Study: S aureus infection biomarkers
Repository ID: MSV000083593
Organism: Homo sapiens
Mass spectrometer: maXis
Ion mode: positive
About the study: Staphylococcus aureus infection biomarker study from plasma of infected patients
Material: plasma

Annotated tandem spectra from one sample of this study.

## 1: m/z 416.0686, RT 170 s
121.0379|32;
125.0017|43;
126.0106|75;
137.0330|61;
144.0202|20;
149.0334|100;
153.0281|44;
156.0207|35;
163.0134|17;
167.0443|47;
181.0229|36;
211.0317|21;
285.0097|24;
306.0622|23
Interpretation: Fragments: 167.0443 C7H7N2O3+, 149.0334 C7H5N2O2+, 137.0330 C6H5N2O2+, 126.0106 C4H4N3S+. Likely formula C14H17N5O6S2 ([M+H]+, ion C14H18N5O6S2+). Confidence 0.94.
Possible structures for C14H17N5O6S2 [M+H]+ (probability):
  CON=C(C(=O)NC(C(=O)O)C1NC(C(=O)O)=C(C)CS1)c1csc(N)n1 (in silico): 6%
  CON=C(C(=O)NC1C(=O)N2C1SCC(CO)C2C(=O)O)c1csc(N)n1 (in silico): 5%
  CON=C(C(=O)NC(C(=O)OC)C1NC(C(=O)O)=CCS1)c1csc(N)n1: 4%
  CON=C(C(=O)NC(C(=O)O)C1NC2C(=O)OCC2CS1)c1csc(N)n1: 3%
  other: 82%

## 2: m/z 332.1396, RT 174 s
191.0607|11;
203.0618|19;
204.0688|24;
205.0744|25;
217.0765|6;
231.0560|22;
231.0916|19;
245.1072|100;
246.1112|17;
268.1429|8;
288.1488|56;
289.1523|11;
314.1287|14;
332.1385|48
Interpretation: Fragment formulas: 314.1287 C17H17FN3O2+, 288.1488 C16H19FN3O+, 231.0560 C12H8FN2O2+, 217.0765 C12H10FN2O+, 191.0607 C10H8FN2O+. Likely formula C17H18FN3O3 ([M+H]+, ion C17H19FN3O3+). Likely class: Quinolines and derivatives. Confidence 0.95.

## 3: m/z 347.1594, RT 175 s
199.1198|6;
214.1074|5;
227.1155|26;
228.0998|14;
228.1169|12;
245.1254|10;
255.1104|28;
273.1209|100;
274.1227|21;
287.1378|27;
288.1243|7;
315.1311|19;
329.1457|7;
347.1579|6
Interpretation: Fragment formulas: 287.1378 C16H19N2O3+, 273.1209 C15H17N2O3+, 255.1104 C15H15N2O2+, 227.1155 C14H15N2O+. Likely formula C18H22N2O5 ([M+H]+, ion C18H23N2O5+). Confidence 0.94.

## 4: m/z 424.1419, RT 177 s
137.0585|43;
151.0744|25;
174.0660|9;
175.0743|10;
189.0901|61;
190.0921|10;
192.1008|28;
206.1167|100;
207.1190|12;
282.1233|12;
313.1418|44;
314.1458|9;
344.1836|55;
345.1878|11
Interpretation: Peaks explained: 206.1167 C12H16NO2+, 189.0901 C12H13O2+. Likely formula C20H25NO7S ([M+H]+, ion C20H26NO7S+). Confidence 0.95.
Possible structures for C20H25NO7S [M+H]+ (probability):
  COc1cc2c(cc1OC)C(Cc1ccc(OC)c(OS(=O)(=O)O)c1)N(C)CC2 (in silico): 7%
  COc1cc2c(cc1OC)C(Cc1ccc(OS(=O)(=O)O)c(OC)c1)N(C)CC2 (in silico): 3%
  other: 90%

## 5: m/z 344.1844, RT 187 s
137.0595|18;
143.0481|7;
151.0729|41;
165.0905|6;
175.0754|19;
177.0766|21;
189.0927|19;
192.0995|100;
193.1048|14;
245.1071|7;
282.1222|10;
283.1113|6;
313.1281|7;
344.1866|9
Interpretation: Fragment formulas: 192.0995 C11H14NO2+, 175.0754 C11H11O2+, 143.0481 C10H7O+, 137.0595 C8H9O2+. The ion is C20H26NO4+. Likely class: Isoquinolines and derivatives. Confidence 1.00.

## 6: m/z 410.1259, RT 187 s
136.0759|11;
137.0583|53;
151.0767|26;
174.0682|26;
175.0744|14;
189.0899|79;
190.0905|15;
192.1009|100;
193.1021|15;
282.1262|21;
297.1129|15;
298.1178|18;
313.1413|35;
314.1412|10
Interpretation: Main product ions: 192.1009 C11H14NO2+, 189.0899 C12H13O2+. Likely formula C19H23NO7S ([M+H]+, ion C19H24NO7S+). Confidence 0.92.
Possible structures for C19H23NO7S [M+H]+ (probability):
  COc1cc2c(cc1OC)C(Cc1ccc(OC)c(OS(=O)(=O)O)c1)NCC2 (in silico): 14%
  COc1cc2c(cc1OC)C(Cc1ccc(OS(=O)(=O)O)c(OC)c1)NCC2 (in silico): 3%
  other: 83%

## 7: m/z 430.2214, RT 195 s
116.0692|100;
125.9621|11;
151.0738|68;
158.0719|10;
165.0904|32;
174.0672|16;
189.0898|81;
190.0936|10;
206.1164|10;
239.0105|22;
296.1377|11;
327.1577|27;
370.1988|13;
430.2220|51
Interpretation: Fragments: 189.0898 C12H13O2+, 165.0904 C10H13O2+, 151.0738 C9H11O2+, 116.0692 C5H10NO2+. The ion is C24H32NO6+. Likely class: Isoquinolines and derivatives. Confidence 1.00.
Possible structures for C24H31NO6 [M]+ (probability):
  COc1ccc(CC2c3cc(OC)c(OC)cc3CC[N+]2(C)CCC(=O)[O-])cc1OC: 51%
  other: 49%

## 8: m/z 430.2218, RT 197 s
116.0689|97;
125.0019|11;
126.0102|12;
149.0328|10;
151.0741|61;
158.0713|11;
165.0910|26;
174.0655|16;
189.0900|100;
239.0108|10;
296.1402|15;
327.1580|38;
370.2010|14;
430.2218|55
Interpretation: Peaks explained: 327.1580 C20H23O4+, 189.0900 C12H13O2+, 151.0741 C9H11O2+, 116.0689 C5H10NO2+. The ion is C24H32NO6+. Likely class: Isoquinolines and derivatives. Confidence 1.00.
Possible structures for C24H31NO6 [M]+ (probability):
  COc1ccc(CC2c3cc(OC)c(OC)cc3CC[N+]2(C)CCC(=O)[O-])cc1OC: 51%
  other: 49%

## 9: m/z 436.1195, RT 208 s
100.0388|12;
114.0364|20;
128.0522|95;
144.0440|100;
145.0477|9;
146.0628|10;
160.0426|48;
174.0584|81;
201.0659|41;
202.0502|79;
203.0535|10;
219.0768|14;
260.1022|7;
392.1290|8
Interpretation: Main product ions: 174.0584 C7H12NO2S+, 160.0426 C6H10NO2S+, 144.0440 C9H6NO+, 128.0522 C6H10NS+. Likely formula C19H21N3O7S ([M+H]+, ion C19H22N3O7S+). Likely class: Carboxylic acids and derivatives. Confidence 0.91.
Possible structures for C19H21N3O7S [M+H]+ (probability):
  CC1(C)SC(C(NC(=O)c2c(-c3ccccc3)noc2CO)C(=O)O)NC1C(=O)O (in silico): 12%
  CC1(C)SC(C(NC(=O)c2c(CC(=O)O)[nH]c3ccccc23)C(=O)O)NC1C(=O)O (in silico): 7%
  other: 81%

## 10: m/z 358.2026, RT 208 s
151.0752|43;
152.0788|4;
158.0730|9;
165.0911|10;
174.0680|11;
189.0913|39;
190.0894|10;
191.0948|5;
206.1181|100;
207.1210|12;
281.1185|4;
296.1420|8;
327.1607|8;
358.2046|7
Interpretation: [M+H]+ of Laudanosine (C21H27NO4); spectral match. COc1ccc(CC2c3cc(OC)c(OC)cc3CCN2C)cc1OC. Class: Isoquinolines and derivatives.

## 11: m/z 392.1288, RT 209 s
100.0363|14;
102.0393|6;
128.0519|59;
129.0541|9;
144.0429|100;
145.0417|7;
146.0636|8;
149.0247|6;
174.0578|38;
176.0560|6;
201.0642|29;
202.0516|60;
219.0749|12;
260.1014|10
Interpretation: Peaks explained: 202.0516 C8H12NO3S+, 144.0429 C9H6NO+. Likely formula C18H21N3O5S ([M+H]+, ion C18H22N3O5S+). Likely class: Carboxylic acids and derivatives. Confidence 0.97.
Possible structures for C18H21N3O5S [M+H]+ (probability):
  CC1(C)SC(CNC(=O)c2c(-c3ccccc3)noc2CO)NC1C(=O)O (in silico): 21%
  other: 79%

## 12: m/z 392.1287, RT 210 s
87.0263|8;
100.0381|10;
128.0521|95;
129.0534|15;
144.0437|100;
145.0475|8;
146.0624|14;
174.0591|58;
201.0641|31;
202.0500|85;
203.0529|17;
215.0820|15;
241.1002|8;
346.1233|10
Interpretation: Likely formula C18H21N3O5S ([M+H]+, ion C18H22N3O5S+). Likely class: Carboxylic acids and derivatives. Confidence 0.96.
Possible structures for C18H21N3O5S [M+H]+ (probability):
  CC1(C)SC(CNC(=O)c2c(-c3ccccc3)noc2CO)NC1C(=O)O (in silico): 21%
  other: 79%

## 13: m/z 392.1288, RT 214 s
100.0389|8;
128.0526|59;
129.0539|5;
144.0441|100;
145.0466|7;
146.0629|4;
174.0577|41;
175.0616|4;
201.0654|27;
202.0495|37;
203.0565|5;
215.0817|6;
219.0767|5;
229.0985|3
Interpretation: Peaks explained: 174.0577 C7H12NO2S+, 144.0441 C9H6NO+, 128.0526 C6H10NS+. Likely formula C18H21N3O5S ([M+H]+, ion C18H22N3O5S+). Likely class: Carboxylic acids and derivatives. Confidence 0.97.
Possible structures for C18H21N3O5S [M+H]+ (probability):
  CC1(C)SC(CNC(=O)c2c(-c3ccccc3)noc2CO)NC1C(=O)O (in silico): 21%
  other: 79%

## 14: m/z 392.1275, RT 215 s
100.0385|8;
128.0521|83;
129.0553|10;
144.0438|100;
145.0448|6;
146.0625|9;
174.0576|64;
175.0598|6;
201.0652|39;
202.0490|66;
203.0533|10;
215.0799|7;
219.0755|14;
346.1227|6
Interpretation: Main product ions: 144.0438 C9H6NO+, 128.0521 C6H10NS+. Likely formula C18H21N3O5S ([M+H]+, ion C18H22N3O5S+). Likely class: Carboxylic acids and derivatives. Confidence 0.98.
Possible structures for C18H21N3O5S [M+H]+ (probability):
  CC1(C)SC(CNC(=O)c2c(-c3ccccc3)noc2CO)NC1C(=O)O (in silico): 21%
  other: 79%

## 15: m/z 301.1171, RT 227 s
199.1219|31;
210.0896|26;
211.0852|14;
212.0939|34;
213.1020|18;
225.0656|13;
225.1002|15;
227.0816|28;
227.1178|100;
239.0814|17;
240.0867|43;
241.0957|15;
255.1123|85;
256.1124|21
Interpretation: Peaks explained: 255.1123 C15H15N2O2+, 227.1178 C14H15N2O+. Likely formula C16H16N2O4 ([M+H]+, ion C16H17N2O4+). Confidence 0.82.

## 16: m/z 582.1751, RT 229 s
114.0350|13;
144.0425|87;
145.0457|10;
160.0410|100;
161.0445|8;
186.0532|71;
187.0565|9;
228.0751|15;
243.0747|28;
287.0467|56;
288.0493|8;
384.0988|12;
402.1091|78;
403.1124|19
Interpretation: Likely formula C25H31N3O11S ([M+H]+, ion C25H32N3O11S+). Likely class: Carboxylic acids and derivatives. Confidence 0.94.
Possible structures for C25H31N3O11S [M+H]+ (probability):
  Cc1onc(-c2ccccc2)c1C(=O)NC(C(=O)OC1OC(CO)C(O)C(O)C1O)C1NC(C(=O)O)C(C)(C)S1 (in silico): 11%
  Cc1onc(-c2ccccc2)c1C(=O)NC(C(=O)O)C1NC(C(=O)OC2OC(CO)C(O)C(O)C2O)C(C)(C)S1 (in silico): 8%
  other: 81%

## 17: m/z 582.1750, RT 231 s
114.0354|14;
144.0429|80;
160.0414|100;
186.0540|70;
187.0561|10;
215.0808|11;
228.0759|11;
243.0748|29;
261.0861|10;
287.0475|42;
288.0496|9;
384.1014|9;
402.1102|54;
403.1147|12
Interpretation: Fragments: 243.0748 C13H11N2O3+, 160.0414 C6H10NO2S+, 144.0429 C9H6NO+. Likely formula C25H31N3O11S ([M+H]+, ion C25H32N3O11S+). Likely class: Carboxylic acids and derivatives. Confidence 0.94.
Possible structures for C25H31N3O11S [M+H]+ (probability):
  Cc1onc(-c2ccccc2)c1C(=O)NC(C(=O)OC1OC(CO)C(O)C(O)C1O)C1NC(C(=O)O)C(C)(C)S1 (in silico): 11%
  Cc1onc(-c2ccccc2)c1C(=O)NC(C(=O)O)C1NC(C(=O)OC2OC(CO)C(O)C(O)C2O)C(C)(C)S1 (in silico): 8%
  other: 81%

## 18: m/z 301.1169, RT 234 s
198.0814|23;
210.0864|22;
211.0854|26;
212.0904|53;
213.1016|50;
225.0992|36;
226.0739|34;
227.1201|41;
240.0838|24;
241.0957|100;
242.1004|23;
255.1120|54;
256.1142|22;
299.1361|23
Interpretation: Assigned ions: 255.1120 C15H15N2O2+, 241.0957 C14H13N2O2+, 225.0992 C14H13N2O+, 213.1016 C13H13N2O+, 212.0904 C10H14NO4+, 211.0854 C13H11N2O+. Likely formula C16H16N2O4 ([M+H]+, ion C16H17N2O4+). Confidence 0.92.

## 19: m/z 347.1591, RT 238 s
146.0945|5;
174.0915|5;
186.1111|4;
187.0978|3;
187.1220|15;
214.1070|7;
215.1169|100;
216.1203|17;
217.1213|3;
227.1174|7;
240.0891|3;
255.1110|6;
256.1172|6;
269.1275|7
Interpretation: Fragment formulas: 269.1275 C16H17N2O2+, 227.1174 C14H15N2O+, 215.1169 C13H15N2O+, 187.1220 C12H15N2+. Likely formula C18H22N2O5 ([M+H]+, ion C18H23N2O5+). Confidence 0.88.

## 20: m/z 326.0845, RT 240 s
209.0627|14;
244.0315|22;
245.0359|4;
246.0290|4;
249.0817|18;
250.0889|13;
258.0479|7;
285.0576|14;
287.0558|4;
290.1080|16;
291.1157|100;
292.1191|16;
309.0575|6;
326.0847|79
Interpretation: Fragments: 309.0575 C18H11ClFN2+, 290.1080 C18H13FN3+, 285.0576 C16H11ClFN2+, 258.0479 C15H10ClFN+, 249.0817 C16H10FN2+, 244.0315 C14H8ClFN+. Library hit: Midazolam; C18H13ClFN3; [M+H]+; Cc1ncc2n1-c1ccc(Cl)cc1C(c1ccccc1F)=NC2.

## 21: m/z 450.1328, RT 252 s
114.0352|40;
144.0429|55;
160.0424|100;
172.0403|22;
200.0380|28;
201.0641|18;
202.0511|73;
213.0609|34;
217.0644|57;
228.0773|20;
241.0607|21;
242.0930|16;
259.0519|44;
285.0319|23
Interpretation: Fragment formulas: 217.0644 C16H9O+, 202.0511 C8H12NO3S+, 160.0424 C6H10NO2S+, 144.0429 C9H6NO+. Likely formula C20H23N3O7S ([M+H]+, ion C20H24N3O7S+). Likely class: Carboxylic acids and derivatives. Confidence 0.94.
Possible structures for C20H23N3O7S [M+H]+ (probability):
  COC(=O)C(NC(=O)c1c(-c2ccccc2)noc1CO)C1NC(C(=O)O)C(C)(C)S1 (in silico): 15%
  other: 85%

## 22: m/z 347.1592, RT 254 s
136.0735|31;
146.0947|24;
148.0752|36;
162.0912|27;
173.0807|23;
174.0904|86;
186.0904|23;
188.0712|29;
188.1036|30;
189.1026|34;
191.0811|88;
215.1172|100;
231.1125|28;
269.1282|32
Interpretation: Peaks explained: 215.1172 C13H15N2O+, 191.0811 C10H11N2O2+, 174.0904 C11H12NO+, 148.0752 C9H10NO+. The ion is C18H23N2O5+. Confidence 0.91.

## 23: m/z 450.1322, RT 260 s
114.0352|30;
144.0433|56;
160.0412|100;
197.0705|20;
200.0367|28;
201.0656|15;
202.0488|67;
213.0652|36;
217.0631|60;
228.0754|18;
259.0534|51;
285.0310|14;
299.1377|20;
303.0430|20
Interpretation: Fragments: 299.1377 C17H19N2O3+, 213.0652 C12H9N2O2+, 200.0367 C8H10NO3S+, 197.0705 C12H9N2O+, 160.0412 C6H10NO2S+, 144.0433 C9H6NO+. Likely formula C20H23N3O7S ([M+H]+, ion C20H24N3O7S+). Likely class: Carboxylic acids and derivatives. Confidence 0.95.
Possible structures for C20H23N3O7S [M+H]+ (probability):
  COC(=O)C(NC(=O)c1c(-c2ccccc2)noc1CO)C1NC(C(=O)O)C(C)(C)S1 (in silico): 15%
  other: 85%

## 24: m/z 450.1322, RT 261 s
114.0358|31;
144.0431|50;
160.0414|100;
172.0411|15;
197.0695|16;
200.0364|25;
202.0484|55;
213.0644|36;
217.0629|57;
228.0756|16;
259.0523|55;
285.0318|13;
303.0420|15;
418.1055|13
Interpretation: Fragments: 259.0523 C13H11N2O2S+, 213.0644 C12H9N2O2+, 160.0414 C6H10NO2S+, 144.0431 C9H6NO+. Likely formula C20H23N3O7S ([M+H]+, ion C20H24N3O7S+). Likely class: Carboxylic acids and derivatives. Confidence 0.95.
Possible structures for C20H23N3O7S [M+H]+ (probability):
  COC(=O)C(NC(=O)c1c(-c2ccccc2)noc1CO)C1NC(C(=O)O)C(C)(C)S1 (in silico): 15%
  other: 85%

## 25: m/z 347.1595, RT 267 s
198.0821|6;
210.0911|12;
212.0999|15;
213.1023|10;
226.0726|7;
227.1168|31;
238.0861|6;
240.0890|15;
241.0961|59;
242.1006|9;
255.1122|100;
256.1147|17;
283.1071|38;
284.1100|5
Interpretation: Fragments: 283.1071 C16H15N2O3+, 255.1122 C15H15N2O2+, 241.0961 C14H13N2O2+. Likely formula C18H22N2O5 ([M+H]+, ion C18H23N2O5+). Confidence 0.92.

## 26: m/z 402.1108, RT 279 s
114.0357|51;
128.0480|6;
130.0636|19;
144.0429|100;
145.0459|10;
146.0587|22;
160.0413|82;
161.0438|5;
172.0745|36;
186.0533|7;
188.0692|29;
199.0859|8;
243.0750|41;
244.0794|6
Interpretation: Main product ions: 243.0750 C13H11N2O3+, 188.0692 C11H10NO2+, 172.0745 C11H10NO+, 160.0413 C6H10NO2S+, 144.0429 C9H6NO+, 114.0357 C5H8NS+. Putatively oxacillin (C19H19N3O5S, [M+H]+): Cc1onc(-c2ccccc2)c1C(=O)NC1C(=O)N2C1SC(C)(C)C2C(=O)O. Belongs to Organic acids and derivatives / Carboxylic acids and derivatives.

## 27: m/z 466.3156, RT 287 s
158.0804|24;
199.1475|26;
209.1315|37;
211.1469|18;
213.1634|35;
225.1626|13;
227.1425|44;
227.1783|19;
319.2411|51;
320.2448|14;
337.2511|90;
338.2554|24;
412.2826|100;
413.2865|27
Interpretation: Fragments: 412.2826 C26H38NO3+, 337.2511 C24H33O+. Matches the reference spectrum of glycocholic acid. Formula C26H43NO6, ion [M+H]+, structure CC(CCC(=O)NCC(=O)O)C1CCC2C3C(O)CC4CC(O)CCC4(C)C3CC(O)C12C. Compound class: Steroids and steroid derivatives.

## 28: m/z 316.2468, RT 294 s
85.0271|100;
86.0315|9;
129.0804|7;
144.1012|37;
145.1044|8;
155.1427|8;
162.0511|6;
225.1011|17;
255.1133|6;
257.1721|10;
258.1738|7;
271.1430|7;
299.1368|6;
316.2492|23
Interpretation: Fragment formulas: 257.1721 C14H25O4+, 155.1427 C10H19O+, 144.1012 C7H14NO2+, 85.0271 C4H5O2+. acylcarnitine; CAR 10:0; C17H33NO4; [M+H]+. The spectrum gives chain length, not branching or attachment site.

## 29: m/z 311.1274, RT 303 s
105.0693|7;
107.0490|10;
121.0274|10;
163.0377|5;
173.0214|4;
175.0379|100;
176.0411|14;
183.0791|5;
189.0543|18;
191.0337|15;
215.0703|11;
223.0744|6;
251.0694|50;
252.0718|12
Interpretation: Peaks explained: 251.0694 C16H11O3+, 215.0703 C13H11O3+, 191.0337 C10H7O4+, 189.0543 C11H9O3+, 175.0379 C10H7O3+, 121.0274 C7H5O2+. The ion is C19H19O4+. Likely class: Coumarins and derivatives. Confidence 1.00.

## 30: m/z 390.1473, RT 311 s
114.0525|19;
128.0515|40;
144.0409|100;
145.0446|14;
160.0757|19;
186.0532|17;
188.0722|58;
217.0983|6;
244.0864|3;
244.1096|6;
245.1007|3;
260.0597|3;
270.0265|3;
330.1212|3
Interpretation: Main product ions: 188.0722 C8H14NO2S+, 160.0757 C10H10NO+, 128.0515 C6H10NS+. Likely formula C19H23N3O4S ([M+H]+, ion C19H24N3O4S+). Likely class: Carboxylic acids and derivatives. Confidence 0.95.
Possible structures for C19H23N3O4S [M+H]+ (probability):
  COC(=O)C1NC(CNC(=O)c2c(-c3ccccc3)noc2C)SC1(C)C (in silico): 21%
  other: 79%

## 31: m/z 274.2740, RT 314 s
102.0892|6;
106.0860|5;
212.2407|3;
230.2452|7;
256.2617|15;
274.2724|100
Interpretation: Fragments: 256.2617 C16H34NO+, 230.2452 C14H32NO+, 106.0860 C4H12NO2+. Likely formula C16H35NO2 ([M+H]+, ion C16H36NO2+). Confidence 0.94.
Possible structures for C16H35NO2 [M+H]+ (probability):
  Lauryldiethanolamine, CCCCCCCCCCCCN(CCO)CCO: 44%
  other: 56%

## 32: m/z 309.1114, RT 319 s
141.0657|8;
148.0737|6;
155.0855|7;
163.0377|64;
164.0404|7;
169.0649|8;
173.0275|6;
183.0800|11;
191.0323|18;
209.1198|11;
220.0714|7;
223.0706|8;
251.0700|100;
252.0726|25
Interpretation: Main product ions: 251.0700 C16H11O3+, 191.0323 C10H7O4+, 183.0800 C13H11O+, 163.0377 C9H7O3+. Likely formula C19H16O4 ([M+H]+, ion C19H17O4+). Confidence 0.97.

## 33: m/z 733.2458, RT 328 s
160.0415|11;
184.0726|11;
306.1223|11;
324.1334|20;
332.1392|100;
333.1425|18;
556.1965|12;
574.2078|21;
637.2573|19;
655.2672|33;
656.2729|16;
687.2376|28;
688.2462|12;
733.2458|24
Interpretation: No confident match or formula.
